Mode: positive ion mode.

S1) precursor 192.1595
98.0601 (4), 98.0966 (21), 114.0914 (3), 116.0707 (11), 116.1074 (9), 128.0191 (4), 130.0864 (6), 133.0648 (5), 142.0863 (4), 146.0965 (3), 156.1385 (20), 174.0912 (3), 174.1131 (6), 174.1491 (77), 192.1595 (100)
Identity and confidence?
Tentative: Triisopropanolamine (C9H21NO3, [M+H]+), CC(O)CN(CC(C)O)CC(C)O, or a close isomer. Retention 0.7 min.
Annotated peaks: m/z 192.1595 precursor | m/z 174.1491 C9H20NO2+ (loss of H2O) | m/z 156.1385 C9H18NO+ (loss of 2 H2O) | m/z 116.1074 C6H14NO+ (loss of C3H8O2) | m/z 114.0914 C6H12NO+ (loss of C3H10O2) | m/z 98.0966 C6H12N+ (loss of C3H10O3)

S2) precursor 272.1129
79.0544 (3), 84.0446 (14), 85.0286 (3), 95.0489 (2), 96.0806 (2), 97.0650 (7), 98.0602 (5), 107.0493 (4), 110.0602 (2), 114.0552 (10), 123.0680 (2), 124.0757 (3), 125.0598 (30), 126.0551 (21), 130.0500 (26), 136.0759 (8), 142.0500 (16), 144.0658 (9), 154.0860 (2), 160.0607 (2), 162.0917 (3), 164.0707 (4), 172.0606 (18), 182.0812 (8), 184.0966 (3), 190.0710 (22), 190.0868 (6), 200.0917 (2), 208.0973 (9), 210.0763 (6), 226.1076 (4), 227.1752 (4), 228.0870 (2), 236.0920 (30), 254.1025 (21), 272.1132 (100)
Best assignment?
Composition C12H18NO6+; not identified further. Retention 0.7 min.
Annotated peaks: m/z 272.1132 precursor | m/z 254.1025 C12H16NO5+ (loss of H2O) | m/z 236.0920 C12H14NO4+ (loss of 2 H2O) | m/z 228.0870 C10H14NO5+ (loss of C2H4O) | m/z 226.1076 C11H16NO4+ (loss of CH2O2) | m/z 210.0763 C10H12NO4+ (loss of C2H6O2) | m/z 208.0973 C11H14NO3+ (loss of CH2O2 + H2O) | m/z 200.0917 C9H14NO4+ (loss of C3H4O2) | m/z 190.0868 C11H12NO2+ (loss of CH6O4) | m/z 190.0710 C7H12NO5+ (loss of C5H6O) | m/z 184.0966 C9H14NO3+ (loss of C3H4O3) | m/z 182.0812 C9H12NO3+ (loss of C3H6O3) | m/z 172.0606 C7H10NO4+ | m/z 164.0707 C9H10NO2+ | m/z 162.0917 C10H12NO+ | m/z 160.0607 C6H10NO4+ | m/z 154.0860 C8H12NO2+ | m/z 144.0658 C6H10NO3+ | m/z 136.0759 C8H10NO+ | m/z 126.0551 C6H8NO2+ | m/z 125.0598 C7H9O2+ | m/z 124.0757 C7H10NO+ | m/z 114.0552 C5H8NO2+ | m/z 110.0602 C6H8NO+ | m/z 107.0493 C7H7O+ | m/z 98.0602 C5H8NO+ | m/z 97.0650 C6H9O+ | m/z 96.0806 C6H10N+ | m/z 95.0489 C6H7O+ | m/z 85.0286 C4H5O2+ | m/z 84.0446 C4H6NO+ | m/z 79.0544 C6H7+

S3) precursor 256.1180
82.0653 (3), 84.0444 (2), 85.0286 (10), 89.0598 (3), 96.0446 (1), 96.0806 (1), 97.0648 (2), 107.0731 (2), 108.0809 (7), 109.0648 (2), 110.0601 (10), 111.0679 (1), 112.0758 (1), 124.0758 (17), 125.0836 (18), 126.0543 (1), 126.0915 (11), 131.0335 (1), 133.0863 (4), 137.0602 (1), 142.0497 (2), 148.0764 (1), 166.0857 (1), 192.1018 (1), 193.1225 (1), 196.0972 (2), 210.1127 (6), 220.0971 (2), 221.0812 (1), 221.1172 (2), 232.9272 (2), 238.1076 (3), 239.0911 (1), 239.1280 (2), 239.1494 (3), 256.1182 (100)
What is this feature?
Composition C12H18NO5+; not identified further. Retention 0.7 min.
Annotated peaks: m/z 256.1182 precursor | m/z 239.0911 C12H15O5+ (loss of NH3) | m/z 238.1076 C12H16NO4+ (loss of H2O) | m/z 221.0812 C12H13O4+ (loss of H2O + NH3) | m/z 220.0971 C12H14NO3+ (loss of 2 H2O) | m/z 210.1127 C11H16NO3+ (loss of CH2O2) | m/z 196.0972 C10H14NO3+ (loss of C2H4O2) | m/z 192.1018 C11H14NO2+ (loss of CH2O2 + H2O) | m/z 166.0857 C9H12NO2+ (loss of C3H6O3) | m/z 148.0764 C9H10NO+ | m/z 137.0602 C8H9O2+ | m/z 133.0863 C6H13O3+ | m/z 131.0335 C5H7O4+ | m/z 126.0915 C7H12NO+ | m/z 126.0543 C6H8NO2+ | m/z 124.0758 C7H10NO+ | m/z 112.0758 C6H10NO+ | m/z 110.0601 C6H8NO+ | m/z 109.0648 C7H9O+ | m/z 108.0809 C7H10N+ | m/z 97.0648 C6H9O+ | m/z 96.0806 C6H10N+ | m/z 96.0446 C5H6NO+ | m/z 89.0598 C4H9O2+ | m/z 85.0286 C4H5O2+ | m/z 84.0444 C4H6NO+ | m/z 82.0653 C5H8N+

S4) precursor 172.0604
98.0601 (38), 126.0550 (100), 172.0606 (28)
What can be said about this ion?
Composition C7H10NO4+; not identified further. Retention 0.9 min.
Structure candidates, most likely first: N-acetyl-dl-glutamic acid, CC(=O)NC(CCC(=O)O)C(=O)O as [M+H-H2O]+: 0.30 | 2-[formyl(methyl)amino]pentanedioic acid, CN(C=O)C(CCC(=O)O)C(=O)O as [M+H-H2O]+: 0.09 | 4-(1-carboxyethylamino)-4-oxobutanoic acid, CC(NC(=O)CCC(=O)O)C(=O)O as [M+H-H2O]+: 0.06 | 2,3,4,5-tetrahydrodipicolinic acid, O=C(O)C1=NC(C(=O)O)CCC1 as [M+H]+: 0.04 | something else: 0.51
Annotated peaks: m/z 172.0606 precursor | m/z 126.0550 C6H8NO2+ (loss of CH2O2) | m/z 98.0601 C5H8NO+ (loss of C2H2O3)

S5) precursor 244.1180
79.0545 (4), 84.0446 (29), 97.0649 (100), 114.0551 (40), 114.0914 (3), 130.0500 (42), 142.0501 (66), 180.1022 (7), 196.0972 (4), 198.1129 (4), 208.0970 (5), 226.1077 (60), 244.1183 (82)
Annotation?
Composition C11H18NO5+; not identified further. Retention 0.9 min.
Annotated peaks: m/z 244.1183 precursor | m/z 226.1077 C11H16NO4+ (loss of H2O) | m/z 208.0970 C11H14NO3+ (loss of 2 H2O) | m/z 180.1022 C10H14NO2+ (loss of CH2O2 + H2O) | m/z 114.0551 C5H8NO2+ | m/z 97.0649 C6H9O+ | m/z 84.0446 C4H6NO+

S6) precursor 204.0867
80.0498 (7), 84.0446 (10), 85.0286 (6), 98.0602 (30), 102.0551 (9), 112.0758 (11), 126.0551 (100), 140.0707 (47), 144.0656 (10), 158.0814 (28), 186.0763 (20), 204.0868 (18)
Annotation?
Composition C8H14NO5+; not identified further. Retention 0.7 min.
Annotated peaks: m/z 204.0868 precursor | m/z 186.0763 C8H12NO4+ (loss of H2O) | m/z 158.0814 C7H12NO3+ (loss of CH2O2) | m/z 144.0656 C6H10NO3+ (loss of C2H4O2) | m/z 140.0707 C7H10NO2+ (loss of CH2O2 + H2O) | m/z 126.0551 C6H8NO2+ (loss of C2H6O3) | m/z 112.0758 C6H10NO+ (loss of C2H4O4) | m/z 102.0551 C4H8NO2+ | m/z 98.0602 C5H8NO+ | m/z 85.0286 C4H5O2+ | m/z 84.0446 C4H6NO+ | m/z 80.0498 C5H6N+

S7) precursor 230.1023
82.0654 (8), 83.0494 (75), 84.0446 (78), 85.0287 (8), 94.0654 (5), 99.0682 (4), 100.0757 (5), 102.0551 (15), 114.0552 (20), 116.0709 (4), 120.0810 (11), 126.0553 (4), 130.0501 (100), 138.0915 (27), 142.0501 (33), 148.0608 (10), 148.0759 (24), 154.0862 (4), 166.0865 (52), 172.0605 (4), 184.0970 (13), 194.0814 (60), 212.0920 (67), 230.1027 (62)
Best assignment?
Composition C10H16NO5+; not identified further. Retention 0.9 min.
Annotated peaks: m/z 230.1027 precursor | m/z 212.0920 C10H14NO4+ (loss of H2O) | m/z 194.0814 C10H12NO3+ (loss of 2 H2O) | m/z 184.0970 C9H14NO3+ (loss of CH2O2) | m/z 172.0605 C7H10NO4+ (loss of C3H6O) | m/z 166.0865 C9H12NO2+ (loss of CH2O2 + H2O) | m/z 154.0862 C8H12NO2+ (loss of C2H4O3) | m/z 148.0759 C9H10NO+ (loss of CH6O4) | m/z 148.0608 C5H10NO4+ (loss of C5H6O) | m/z 138.0915 C8H12NO+ (loss of C2H4O4) | m/z 126.0553 C6H8NO2+ | m/z 120.0810 C8H10N+ | m/z 114.0552 C5H8NO2+ | m/z 102.0551 C4H8NO2+ | m/z 100.0757 C5H10NO+ | m/z 94.0654 C6H8N+ | m/z 85.0287 C4H5O2+ | m/z 84.0446 C4H6NO+ | m/z 83.0494 C5H7O+ | m/z 82.0654 C5H8N+

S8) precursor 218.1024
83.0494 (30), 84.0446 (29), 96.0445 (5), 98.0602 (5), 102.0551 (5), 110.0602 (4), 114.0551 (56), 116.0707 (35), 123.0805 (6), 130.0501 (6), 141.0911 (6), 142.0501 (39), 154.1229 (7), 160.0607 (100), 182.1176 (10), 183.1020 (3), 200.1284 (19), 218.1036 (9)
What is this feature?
C9H16NO5+; most likely C9H15NO5 as [M+H]+. No structure assigned. Retention 0.7 min.
Structure candidates for C9H15NO5 [M+H]+, most likely first: CC(=O)CCNC(CCC(=O)O)C(=O)O (in silico): 0.16 | something else: 0.84
Annotated peaks: m/z 218.1036 precursor | m/z 160.0607 C6H10NO4+ (loss of C3H6O) | m/z 141.0911 C8H13O2+ (loss of CH3NO3) | m/z 123.0805 C8H11O+ (loss of CH5NO4) | m/z 116.0707 C5H10NO2+ | m/z 114.0551 C5H8NO2+ | m/z 110.0602 C6H8NO+ | m/z 102.0551 C4H8NO2+ | m/z 98.0602 C5H8NO+ | m/z 96.0445 C5H6NO+ | m/z 84.0446 C4H6NO+ | m/z 83.0494 C5H7O+

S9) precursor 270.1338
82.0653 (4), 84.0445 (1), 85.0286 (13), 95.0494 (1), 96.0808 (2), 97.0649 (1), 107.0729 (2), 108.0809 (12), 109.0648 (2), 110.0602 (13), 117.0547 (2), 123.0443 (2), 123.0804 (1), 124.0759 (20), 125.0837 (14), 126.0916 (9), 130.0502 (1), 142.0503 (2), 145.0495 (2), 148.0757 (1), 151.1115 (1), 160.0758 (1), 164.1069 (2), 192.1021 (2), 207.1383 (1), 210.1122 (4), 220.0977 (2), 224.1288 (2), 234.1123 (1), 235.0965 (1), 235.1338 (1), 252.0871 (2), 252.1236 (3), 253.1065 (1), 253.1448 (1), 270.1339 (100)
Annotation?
Composition C13H20NO5+; not identified further. Retention 0.9 min.
Annotated peaks: m/z 270.1339 precursor | m/z 253.1065 C13H17O5+ (loss of NH3) | m/z 252.1236 C13H18NO4+ (loss of H2O) | m/z 235.0965 C13H15O4+ (loss of H2O + NH3) | m/z 234.1123 C13H16NO3+ (loss of 2 H2O) | m/z 224.1288 C12H18NO3+ (loss of CH2O2) | m/z 220.0977 C12H14NO3+ (loss of CH6O2) | m/z 210.1122 C11H16NO3+ (loss of C2H4O2) | m/z 192.1021 C11H14NO2+ (loss of C2H6O3) | m/z 164.1069 C10H14NO+ | m/z 160.0758 C10H10NO+ | m/z 148.0757 C9H10NO+ | m/z 145.0495 C6H9O4+ | m/z 126.0916 C7H12NO+ | m/z 124.0759 C7H10NO+ | m/z 123.0443 C7H7O2+ | m/z 117.0547 C5H9O3+ | m/z 110.0602 C6H8NO+ | m/z 109.0648 C7H9O+ | m/z 108.0809 C7H10N+ | m/z 107.0729 C7H9N+• | m/z 97.0649 C6H9O+ | m/z 96.0808 C6H10N+ | m/z 95.0494 C6H7O+ | m/z 85.0286 C4H5O2+ | m/z 84.0445 C4H6NO+ | m/z 82.0653 C5H8N+

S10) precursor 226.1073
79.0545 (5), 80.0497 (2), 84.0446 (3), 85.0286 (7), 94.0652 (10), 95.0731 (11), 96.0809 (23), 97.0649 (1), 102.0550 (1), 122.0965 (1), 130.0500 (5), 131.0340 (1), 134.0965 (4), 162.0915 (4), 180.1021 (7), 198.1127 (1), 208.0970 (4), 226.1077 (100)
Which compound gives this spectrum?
Composition C11H16NO4+; not identified further. Retention 0.9 min.
Annotated peaks: m/z 226.1077 precursor | m/z 208.0970 C11H14NO3+ (loss of H2O) | m/z 180.1021 C10H14NO2+ (loss of CH2O2) | m/z 162.0915 C10H12NO+ (loss of CH2O2 + H2O) | m/z 134.0965 C9H12N+ (loss of C2H4O4) | m/z 131.0340 C5H7O4+ (loss of C6H9N) | m/z 102.0550 C4H8NO2+ | m/z 97.0649 C6H9O+ | m/z 96.0809 C6H10N+ | m/z 94.0652 C6H8N+ | m/z 85.0286 C4H5O2+ | m/z 84.0446 C4H6NO+ | m/z 80.0497 C5H6N+ | m/z 79.0545 C6H7+

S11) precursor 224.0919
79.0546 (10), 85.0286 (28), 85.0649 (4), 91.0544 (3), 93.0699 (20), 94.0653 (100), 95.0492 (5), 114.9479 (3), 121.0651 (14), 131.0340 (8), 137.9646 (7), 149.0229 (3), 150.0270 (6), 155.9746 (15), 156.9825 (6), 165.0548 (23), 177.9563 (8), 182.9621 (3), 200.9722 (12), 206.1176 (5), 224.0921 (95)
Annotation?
Composition C11H14NO4+; not identified further. Retention 0.9 min.
Structure candidates for C11H14NO4 [M]+, most likely first: Cc1cc[n+](C(CCC(=O)O)C(=O)O)cc1 (in silico): 0.06 | Cc1ccc[n+](C(CCC(=O)O)C(=O)O)c1 (in silico): 0.06 | something else: 0.88
Annotated peaks: m/z 224.0921 precursor | m/z 165.0548 C9H9O3+ (loss of C2H5NO) | m/z 131.0340 C5H7O4+ (loss of C6H7N) | m/z 121.0651 C8H9O+ | m/z 95.0492 C6H7O+ | m/z 94.0653 C6H8N+ | m/z 93.0699 C7H9+ | m/z 85.0286 C4H5O2+ | m/z 79.0546 C6H7+

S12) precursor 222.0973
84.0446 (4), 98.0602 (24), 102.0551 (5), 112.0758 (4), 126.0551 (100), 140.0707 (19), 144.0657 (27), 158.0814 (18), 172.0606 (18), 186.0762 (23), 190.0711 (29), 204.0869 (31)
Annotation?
C8H16NO6+; most likely C8H15NO6 as [M+H]+. No structure assigned. Retention 0.7 min.
Annotated peaks: m/z 204.0869 C8H14NO5+ (loss of H2O) | m/z 190.0711 C7H12NO5+ (loss of CH4O) | m/z 186.0762 C8H12NO4+ (loss of 2 H2O) | m/z 172.0606 C7H10NO4+ (loss of CH6O2) | m/z 158.0814 C7H12NO3+ (loss of CH2O2 + H2O) | m/z 144.0657 C6H10NO3+ (loss of C2H6O3) | m/z 140.0707 C7H10NO2+ (loss of CH6O4) | m/z 126.0551 C6H8NO2+ (loss of C2H8O4) | m/z 102.0551 C4H8NO2+ | m/z 98.0602 C5H8NO+ | m/z 84.0446 C4H6NO+

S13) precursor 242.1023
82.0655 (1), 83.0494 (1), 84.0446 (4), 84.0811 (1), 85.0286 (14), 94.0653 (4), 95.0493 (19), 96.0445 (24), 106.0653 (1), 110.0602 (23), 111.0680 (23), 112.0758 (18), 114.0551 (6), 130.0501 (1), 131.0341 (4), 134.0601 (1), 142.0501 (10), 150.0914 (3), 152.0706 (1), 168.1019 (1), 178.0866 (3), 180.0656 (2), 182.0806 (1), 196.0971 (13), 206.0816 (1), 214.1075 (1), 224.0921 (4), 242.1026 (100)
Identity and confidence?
Composition C11H16NO5+; not identified further. Retention 0.7 min.
Annotated peaks: m/z 242.1026 precursor | m/z 224.0921 C11H14NO4+ (loss of H2O) | m/z 214.1075 C10H16NO4+ (loss of CO) | m/z 196.0971 C10H14NO3+ (loss of CH2O2) | m/z 182.0806 C9H12NO3+ (loss of C2H4O2) | m/z 180.0656 C9H10NO3+ (loss of C2H6O2) | m/z 178.0866 C10H12NO2+ (loss of CH2O2 + H2O) | m/z 152.0706 C8H10NO2+ (loss of C3H6O3) | m/z 150.0914 C9H12NO+ (loss of C2H4O4) | m/z 134.0601 C8H8NO+ | m/z 131.0341 C5H7O4+ | m/z 114.0551 C5H8NO2+ | m/z 112.0758 C6H10NO+ | m/z 110.0602 C6H8NO+ | m/z 96.0445 C5H6NO+ | m/z 95.0493 C6H7O+ | m/z 94.0653 C6H8N+ | m/z 85.0286 C4H5O2+ | m/z 84.0811 C5H10N+ | m/z 84.0446 C4H6NO+

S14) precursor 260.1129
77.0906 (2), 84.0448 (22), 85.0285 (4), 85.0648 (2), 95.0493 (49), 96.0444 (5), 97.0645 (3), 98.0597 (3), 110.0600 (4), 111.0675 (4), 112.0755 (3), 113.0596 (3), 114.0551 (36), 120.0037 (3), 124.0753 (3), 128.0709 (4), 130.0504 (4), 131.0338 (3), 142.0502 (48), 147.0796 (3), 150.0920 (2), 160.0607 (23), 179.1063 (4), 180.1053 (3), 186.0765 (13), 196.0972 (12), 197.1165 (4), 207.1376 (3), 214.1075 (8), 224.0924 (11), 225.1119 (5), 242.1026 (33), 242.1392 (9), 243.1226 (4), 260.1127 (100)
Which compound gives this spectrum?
Composition C11H18NO6+; not identified further. Retention 0.7 min.
Annotated peaks: m/z 260.1127 precursor | m/z 242.1026 C11H16NO5+ (loss of H2O) | m/z 224.0924 C11H14NO4+ (loss of 2 H2O) | m/z 214.1075 C10H16NO4+ (loss of CH2O2) | m/z 196.0972 C10H14NO3+ (loss of CH2O2 + H2O) | m/z 186.0765 C8H12NO4+ (loss of C3H6O2) | m/z 160.0607 C6H10NO4+ | m/z 150.0920 C9H12NO+ | m/z 131.0338 C5H7O4+ | m/z 128.0709 C6H10NO2+ | m/z 124.0753 C7H10NO+ | m/z 114.0551 C5H8NO2+ | m/z 113.0596 C6H9O2+ | m/z 112.0755 C6H10NO+ | m/z 110.0600 C6H8NO+ | m/z 98.0597 C5H8NO+ | m/z 97.0645 C6H9O+ | m/z 96.0444 C5H6NO+ | m/z 95.0493 C6H7O+ | m/z 85.0648 C5H9O+ | m/z 85.0285 C4H5O2+ | m/z 84.0448 C4H6NO+

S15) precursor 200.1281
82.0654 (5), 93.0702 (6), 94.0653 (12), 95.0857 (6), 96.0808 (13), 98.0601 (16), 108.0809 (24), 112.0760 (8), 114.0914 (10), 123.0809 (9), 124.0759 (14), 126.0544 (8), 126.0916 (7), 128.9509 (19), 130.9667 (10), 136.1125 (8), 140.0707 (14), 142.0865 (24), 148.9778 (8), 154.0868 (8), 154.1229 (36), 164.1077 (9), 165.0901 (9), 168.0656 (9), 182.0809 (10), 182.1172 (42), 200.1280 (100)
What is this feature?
Composition C10H18NO3+; not identified further. Retention 0.7 min.
Annotated peaks: m/z 200.1280 precursor | m/z 182.1172 C10H16NO2+ (loss of H2O) | m/z 164.1077 C10H14NO+ (loss of 2 H2O) | m/z 154.1229 C9H16NO+ (loss of CH2O2) | m/z 154.0868 C8H12NO2+ (loss of C2H6O) | m/z 142.0865 C7H12NO2+ (loss of C3H6O) | m/z 140.0707 C7H10NO2+ (loss of C3H8O) | m/z 136.1125 C9H14N+ (loss of CH2O2 + H2O) | m/z 126.0916 C7H12NO+ (loss of C3H6O2) | m/z 126.0544 C6H8NO2+ (loss of C4H10O) | m/z 124.0759 C7H10NO+ (loss of C3H8O2) | m/z 123.0809 C8H11O+ (loss of C2H7NO2) | m/z 114.0914 C6H12NO+ (loss of C4H6O2) | m/z 112.0760 C6H10NO+ (loss of C4H8O2) | m/z 108.0809 C7H10N+ (loss of C3H8O3) | m/z 98.0601 C5H8NO+ | m/z 96.0808 C6H10N+ | m/z 95.0857 C7H11+ | m/z 94.0653 C6H8N+ | m/z 93.0702 C7H9+ | m/z 82.0654 C5H8N+

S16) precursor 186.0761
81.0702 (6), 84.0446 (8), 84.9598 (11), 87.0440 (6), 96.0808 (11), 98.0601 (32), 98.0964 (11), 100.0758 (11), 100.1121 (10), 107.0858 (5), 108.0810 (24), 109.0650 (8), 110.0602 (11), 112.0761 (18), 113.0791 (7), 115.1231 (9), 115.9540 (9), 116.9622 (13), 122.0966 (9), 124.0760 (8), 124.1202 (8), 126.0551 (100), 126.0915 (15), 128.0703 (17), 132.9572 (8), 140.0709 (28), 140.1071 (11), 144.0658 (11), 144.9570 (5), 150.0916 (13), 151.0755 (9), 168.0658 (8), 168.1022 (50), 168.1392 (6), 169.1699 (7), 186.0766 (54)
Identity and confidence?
Composition C8H12NO4+; not identified further. Possibly formed in the source. Retention 0.7 min.
Annotated peaks: m/z 186.0766 precursor | m/z 168.0658 C8H10NO3+ (loss of H2O) | m/z 144.0658 C6H10NO3+ (loss of C2H2O) | m/z 140.0709 C7H10NO2+ (loss of CH2O2) | m/z 128.0703 C6H10NO2+ (loss of C2H2O2) | m/z 126.0551 C6H8NO2+ (loss of C2H4O2) | m/z 124.0760 C7H10NO+ (loss of CH2O3) | m/z 112.0761 C6H10NO+ (loss of C2H2O3) | m/z 110.0602 C6H8NO+ (loss of C2H4O3) | m/z 109.0650 C7H9O+ (loss of CH3NO3) | m/z 108.0810 C7H10N+ (loss of CH2O4) | m/z 100.0758 C5H10NO+ (loss of C3H2O3) | m/z 98.0964 C6H12N+ (loss of C2O4) | m/z 98.0601 C5H8NO+ (loss of C3H4O3) | m/z 96.0808 C6H10N+ (loss of C2H2O4) | m/z 87.0440 C4H7O2+ (loss of C4H5NO2) | m/z 84.0446 C4H6NO+ | m/z 81.0702 C6H9+

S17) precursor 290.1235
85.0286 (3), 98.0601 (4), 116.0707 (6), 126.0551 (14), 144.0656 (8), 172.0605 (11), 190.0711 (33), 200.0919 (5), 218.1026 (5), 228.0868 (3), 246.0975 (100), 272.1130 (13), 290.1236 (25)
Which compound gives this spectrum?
Composition C12H20NO7+; not identified further. Retention 0.7 min.
Annotated peaks: m/z 290.1236 precursor | m/z 272.1130 C12H18NO6+ (loss of H2O) | m/z 246.0975 C10H16NO6+ (loss of C2H4O) | m/z 218.1026 C9H16NO5+ (loss of C3H4O2) | m/z 200.0919 C9H14NO4+ (loss of C3H6O3) | m/z 190.0711 C7H12NO5+ | m/z 172.0605 C7H10NO4+ | m/z 144.0656 C6H10NO3+ | m/z 126.0551 C6H8NO2+ | m/z 116.0707 C5H10NO2+

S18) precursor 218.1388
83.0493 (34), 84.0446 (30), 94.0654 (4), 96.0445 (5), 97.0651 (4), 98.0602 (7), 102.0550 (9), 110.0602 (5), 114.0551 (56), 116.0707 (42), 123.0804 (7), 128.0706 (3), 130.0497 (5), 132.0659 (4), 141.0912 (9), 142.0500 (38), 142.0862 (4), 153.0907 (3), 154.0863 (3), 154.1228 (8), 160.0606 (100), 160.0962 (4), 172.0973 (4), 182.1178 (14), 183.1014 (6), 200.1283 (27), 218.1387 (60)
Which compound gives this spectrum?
Composition C10H20NO4+; not identified further. Retention 0.7 min.
Annotated peaks: m/z 218.1387 precursor | m/z 200.1283 C10H18NO3+ (loss of H2O) | m/z 183.1014 C10H15O3+ (loss of H2O + NH3) | m/z 182.1178 C10H16NO2+ (loss of 2 H2O) | m/z 172.0973 C8H14NO3+ (loss of C2H6O) | m/z 160.0962 C7H14NO3+ (loss of C3H6O) | m/z 160.0606 C6H10NO4+ (loss of C4H10) | m/z 154.1228 C9H16NO+ (loss of CH2O2 + H2O) | m/z 141.0912 C8H13O2+ (loss of C2H7NO2) | m/z 123.0804 C8H11O+ (loss of C2H9NO3) | m/z 116.0707 C5H10NO2+ | m/z 114.0551 C5H8NO2+ | m/z 110.0602 C6H8NO+ | m/z 102.0550 C4H8NO2+ | m/z 98.0602 C5H8NO+ | m/z 96.0445 C5H6NO+ | m/z 94.0654 C6H8N+ | m/z 84.0446 C4H6NO+ | m/z 83.0493 C5H7O+

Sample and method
Acquired on: Q Exactive
Material: L-NGG
Method: Q Exactive LC-MS
Run type: standard
Study: 220420 PlumesBlooms EnvMetabOrbi
